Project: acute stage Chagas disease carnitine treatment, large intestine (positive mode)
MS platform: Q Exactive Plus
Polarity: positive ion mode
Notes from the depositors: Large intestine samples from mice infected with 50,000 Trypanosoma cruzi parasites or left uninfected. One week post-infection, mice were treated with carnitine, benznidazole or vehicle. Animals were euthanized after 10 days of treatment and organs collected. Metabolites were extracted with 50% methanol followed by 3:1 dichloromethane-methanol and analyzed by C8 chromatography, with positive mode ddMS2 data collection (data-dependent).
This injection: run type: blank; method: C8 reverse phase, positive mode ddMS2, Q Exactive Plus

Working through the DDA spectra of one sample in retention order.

{"title": "F1", "parentMz": 128.1186, "z": "1+", "rtSec": 260, "mz_values": [56.0501, 58.0658, 59.0611, 60.0452, 68.0500, 70.0657, 72.0812, 81.0452, 82.0654, 83.0608, 84.0451, 84.0813, 85.0400, 85.0764, 86.0605, 87.0557, 87.0921, 88.0761, 109.0765, 111.0554, 111.0919, 112.0953, 126.1024, 128.1174], "intensity_values": [7, 17, 53, 12, 15, 55, 8, 14, 6, 14, 14, 14, 16, 34, 14, 34, 27, 7, 10, 7, 100, 7, 20, 14], "ann": ["C3H6N+", "C3H8N+", "C2H7N2+", "", "C4H6N+", "C4H8N+", "C4H10N+", "", "C5H8N+", "C4H7N2+", "", "C5H10N+", "", "C4H9N2+", "", "", "C4H11N2+", "", "", "", "C6H11N2+", "", "", "C6H14N3+ precursor"]}
-> Ion formula C6H14N3+; adduct and structure open. Confidence 0.99.

{"title": "F2", "parentMz": 758.5688, "z": "1+", "rtSec": 262, "mz_values": [60.0815, 86.0969, 104.1074, 124.9999, 184.0733], "intensity_values": [6, 29, 6, 19, 100], "ann": ["C3H10N+", "C5H12N+", "C5H14NO+", "C2H6O4P+", "C5H15NO4P+"]}
-> Fragments are those of a phosphatidylcholine. Mass fits PC 34:2, C42H80NO8P, as [M+H]+.

{"title": "F3", "parentMz": 198.1284, "z": "1+", "rtSec": 264, "mz_values": [62.9823, 70.0657, 74.0970, 83.0861, 90.9771, 91.0546, 92.0579, 100.0760, 177.0082, 181.1012, 198.1274], "intensity_values": [4, 4, 23, 4, 11, 100, 6, 6, 5, 4, 16], "ann": ["", "C4H8N+", "", "C6H11+", "", "C7H7+", "", "", "", "C14H13+", "C14H16N+ precursor"]}
-> Ion formula C14H16N+; adduct and structure open. Confidence 1.00.

{"title": "F4", "parentMz": 110.0718, "z": "1+", "rtSec": 267, "mz_values": [68.0501, 69.0454, 70.0294, 70.0658, 77.9994, 78.9998, 80.0503, 82.0657, 83.0609, 87.0045, 88.0047, 89.0024, 93.0451, 94.0656, 97.0099, 108.0561, 108.0810, 110.0716], "intensity_values": [11, 15, 1, 15, 1, 1, 1, 2, 5, 2, 5, 1, 3, 1, 1, 2, 5, 100], "ann": ["C4H6N+", "C3H5N2+", "", "C4H8N+", "", "", "", "", "C4H7N2+", "", "", "", "C5H5N2+", "", "", "", "", "C5H8N3+ precursor"]}
-> Ion formula C5H8N3+; adduct and structure open. Confidence 1.00.

{"title": "F5", "parentMz": 179.0931, "z": "1+", "rtSec": 269, "mz_values": [56.0137, 56.0501, 58.0658, 68.0500, 69.0453, 70.0656, 83.0608, 88.0220, 91.0546, 94.0654, 95.0608, 96.0560, 97.0400, 97.0765, 109.0762, 110.0715, 111.0917, 112.0869, 116.0528, 116.9719, 119.0492, 120.0550, 121.0762, 122.0715, 136.0869, 137.0820, 137.1071, 138.0656, 138.1022, 139.0974, 139.9879, 155.9742, 162.1026, 164.0403, 177.1138, 179.0932], "intensity_values": [14, 16, 26, 15, 17, 16, 13, 43, 37, 10, 47, 18, 14, 27, 17, 26, 13, 10, 18, 32, 45, 12, 16, 20, 45, 100, 11, 10, 36, 16, 17, 10, 13, 13, 10, 31], "ann": ["C2H2NO+", "C3H6N+", "C3H8N+", "C4H6N+", "C3H5N2+", "C4H8N+", "C4H7N2+", "", "", "C6H8N+", "C5H7N2+", "C4H6N3+", "C4H5N2O+", "C5H9N2+", "C6H9N2+", "C5H8N3+", "C6H11N2+", "C5H10N3+", "", "", "", "", "C7H9N2+", "C6H8N3+", "C7H10N3+", "C6H9N4+", "", "C6H8N3O+", "", "", "", "", "", "", "", "C8H11N4O+ precursor"]}
-> Ion formula C8H11N4O+; adduct and structure open. Confidence 0.99.

{"title": "F6", "parentMz": 136.0872, "z": "1+", "rtSec": 270, "mz_values": [54.0346, 56.0502, 67.0297, 68.0500, 69.0451, 70.0658, 80.0500, 81.0451, 82.0657, 83.0607, 91.0545, 93.0448, 93.0577, 94.0404, 94.0529, 94.0654, 95.0607, 96.0561, 96.0686, 96.0811, 97.0638, 97.0763, 107.0605, 108.0559, 108.0810, 109.0107, 109.0763, 110.0602, 110.0716, 119.0355, 119.0604, 121.0761, 121.0887, 122.0841, 134.0714, 136.0865], "intensity_values": [12, 22, 6, 22, 12, 7, 3, 7, 7, 6, 11, 10, 8, 8, 3, 8, 47, 20, 26, 8, 3, 13, 6, 6, 58, 8, 60, 3, 16, 14, 11, 7, 10, 4, 23, 100], "ann": ["C3H4N+", "C3H6N+", "C3H3N2+", "C4H6N+", "C3H5N2+", "C4H8N+", "C5H6N+", "C4H5N2+", "C5H8N+", "C4H7N2+", "", "C5H5N2+", "C6H7N+•", "C4H4N3+", "", "C6H8N+", "C5H7N2+", "C4H6N3+", "", "C6H10N+", "", "C5H9N2+", "C6H7N2+", "C5H6N3+", "", "", "C6H9N2+", "", "C5H8N3+", "", "C7H7N2+", "", "", "", "", "C7H10N3+ precursor"]}
-> Ion formula C7H10N3+; adduct and structure open. Confidence 1.00.

{"title": "F7", "parentMz": 170.0967, "z": "1+", "rtSec": 273, "mz_values": [55.0550, 59.0610, 65.0392, 72.0449, 83.0859, 89.0713, 92.0498, 93.0577, 94.0610, 98.0715, 100.1125, 111.0920, 124.0868, 153.0698, 170.0963], "intensity_values": [4, 2, 1, 19, 5, 18, 18, 25, 1, 1, 2, 1, 2, 1, 100], "ann": ["C4H7+", "", "C5H5+", "", "", "", "C6H6N+", "C6H7N+•", "", "", "", "", "", "C12H9+", "C12H12N+ precursor"]}
-> Ion formula C12H12N+; adduct and structure open. Confidence 1.00.

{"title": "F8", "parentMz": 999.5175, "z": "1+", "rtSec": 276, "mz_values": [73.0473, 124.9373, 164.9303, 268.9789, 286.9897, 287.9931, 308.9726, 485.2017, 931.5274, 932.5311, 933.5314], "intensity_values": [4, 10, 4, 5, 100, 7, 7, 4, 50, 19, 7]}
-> Unassigned.

{"title": "F9", "parentMz": 163.0981, "z": "1+", "rtSec": 282, "mz_values": [54.0346, 56.0502, 59.0609, 66.0342, 68.0499, 80.0499, 81.0452, 82.0530, 82.0656, 83.0243, 83.0609, 94.0654, 95.0608, 97.0763, 107.0606, 109.0762, 110.0712, 120.0557, 120.0807, 121.0640, 121.0763, 122.0715, 123.0796, 123.0920, 124.0868, 134.0711, 135.0918, 135.1040, 136.0868, 136.1118, 140.0817, 147.0914, 148.0868, 161.0821, 161.1073, 163.0976], "intensity_values": [44, 7, 4, 4, 4, 5, 38, 28, 7, 5, 41, 6, 14, 6, 11, 5, 5, 9, 6, 10, 10, 59, 27, 10, 13, 4, 4, 9, 19, 6, 9, 13, 30, 9, 5, 100], "ann": ["C3H4N+", "C3H6N+", "C2H7N2+", "C4H4N+", "C4H6N+", "C5H6N+", "C4H5N2+", "", "C5H8N+", "", "C4H7N2+", "C6H8N+", "C5H7N2+", "C5H9N2+", "C6H7N2+", "C6H9N2+", "C5H8N3+", "C6H6N3+", "", "C6H7N3+•", "C7H9N2+", "C6H8N3+", "C6H9N3+•", "C7H11N2+", "C6H10N3+", "C7H8N3+", "", "", "C7H10N3+", "", "", "", "", "", "", "C8H11N4+ precursor"]}
-> Ion formula C8H11N4+; adduct and structure open. Confidence 0.99.

{"title": "F10", "parentMz": 128.1187, "z": "1+", "rtSec": 285, "mz_values": [58.0658, 59.0610, 60.0451, 68.0501, 69.0340, 69.8923, 70.0657, 72.0813, 74.0970, 81.0451, 82.0656, 83.0611, 84.0449, 84.0812, 85.0401, 85.0765, 86.0604, 86.0968, 87.0556, 87.0921, 109.0764, 111.0919, 112.0950, 126.0662, 126.1026, 128.1182], "intensity_values": [16, 51, 14, 16, 7, 12, 61, 6, 5, 10, 7, 11, 14, 11, 19, 34, 15, 6, 34, 28, 10, 100, 10, 7, 26, 14], "ann": ["C3H8N+", "C2H7N2+", "", "C4H6N+", "", "", "C4H8N+", "C4H10N+", "C4H12N+", "", "C5H8N+", "C4H7N2+", "", "C5H10N+", "", "C4H9N2+", "", "C5H12N+", "", "C4H11N2+", "", "C6H11N2+", "", "", "", "C6H14N3+ precursor"]}
-> Ion C6H14N3+, likely [M+H]+ of C6H13N3; structure open. Confidence 0.77.

{"title": "F11", "parentMz": 198.1282, "z": "1+", "rtSec": 288, "mz_values": [74.0969, 90.9771, 91.0546, 92.0580, 100.0759, 181.1010, 198.1275], "intensity_values": [24, 12, 100, 7, 6, 5, 15], "ann": ["", "", "C7H7+", "", "", "C14H13+", "C14H16N+ precursor"]}
-> Ion formula C14H16N+; adduct and structure open. Confidence 1.00.

{"title": "F12", "parentMz": 136.0872, "z": "1+", "rtSec": 293, "mz_values": [54.0346, 55.0297, 56.0502, 67.0297, 68.0501, 69.0452, 70.0656, 71.0326, 80.0499, 81.0452, 82.0655, 83.0608, 91.0546, 93.0452, 93.0577, 94.0405, 94.0656, 95.0607, 96.0559, 96.0687, 96.0811, 97.0765, 107.0604, 107.0727, 108.0560, 108.0811, 109.0108, 109.0763, 110.0716, 119.0355, 119.0605, 120.0560, 121.0755, 121.0883, 134.0713, 136.0867], "intensity_values": [9, 3, 18, 5, 16, 8, 7, 3, 7, 6, 7, 7, 9, 8, 5, 6, 10, 36, 17, 19, 6, 10, 5, 2, 10, 43, 8, 45, 16, 12, 8, 5, 8, 8, 22, 100], "ann": ["C3H4N+", "C2H3N2+", "C3H6N+", "C3H3N2+", "C4H6N+", "C3H5N2+", "C4H8N+", "", "C5H6N+", "C4H5N2+", "C5H8N+", "C4H7N2+", "", "C5H5N2+", "C6H7N+•", "C4H4N3+", "C6H8N+", "C5H7N2+", "C4H6N3+", "", "C6H10N+", "C5H9N2+", "C6H7N2+", "", "C5H6N3+", "", "", "C6H9N2+", "C5H8N3+", "", "C7H7N2+", "C6H6N3+", "", "", "", "C7H10N3+ precursor"]}
-> Ion formula C7H10N3+; adduct and structure open. Confidence 0.97.

{"title": "F13", "parentMz": 170.0967, "z": "1+", "rtSec": 294, "mz_values": [55.0550, 59.0610, 65.0392, 72.0450, 83.0606, 83.0859, 89.0713, 92.0499, 93.0577, 94.0610, 98.0716, 100.1124, 111.0918, 124.0869, 153.0703, 168.0807, 170.0963], "intensity_values": [3, 2, 1, 18, 1, 5, 16, 19, 24, 1, 1, 2, 1, 3, 1, 1, 100], "ann": ["C4H7+", "", "C5H5+", "", "", "", "", "C6H6N+", "C6H7N+•", "", "", "", "", "", "C12H9+", "", "C12H12N+ precursor"]}
-> Ion formula C12H12N+; adduct and structure open. Confidence 1.00.

{"title": "F14", "parentMz": 110.0718, "z": "1+", "rtSec": 309, "mz_values": [56.0506, 68.0501, 69.0453, 70.0657, 71.0613, 80.0503, 82.0659, 83.0609, 88.0047, 93.0451, 94.0655, 108.0558, 108.0809, 110.0715], "intensity_values": [1, 10, 15, 13, 1, 1, 1, 5, 2, 3, 1, 1, 4, 100], "ann": ["", "C4H6N+", "C3H5N2+", "C4H8N+", "C3H7N2+", "", "", "C4H7N2+", "", "C5H5N2+", "", "", "", "C5H8N3+ precursor"]}
-> Ion formula C5H8N3+; adduct and structure open. Confidence 1.00.

{"title": "F15", "parentMz": 812.5471, "z": "1+", "rtSec": 332, "mz_values": [57.0706, 60.0815, 64.9780, 67.0548, 71.0861, 79.0548, 81.0704, 86.0969, 91.0546, 95.0859, 105.0701, 120.9662, 124.9376, 124.9998, 146.9815, 184.0733, 207.9980, 264.2686, 286.9895, 341.3044, 627.5313, 628.5352], "intensity_values": [8, 5, 5, 8, 5, 4, 8, 32, 7, 6, 5, 7, 6, 21, 6, 100, 15, 4, 6, 8, 15, 7], "ann": ["C4H9+", "C3H10N+", "", "C5H7+", "C5H11+", "C6H7+", "C6H9+", "C5H12N+", "C7H7+", "C7H11+", "C8H9+", "", "", "C2H6O4P+", "", "C5H15NO4P+", "", "C18H34N+", "", "C21H41O3+", "", ""]}
-> Ion formula C44H79NO10P+; adduct and structure open. Confidence 0.97.
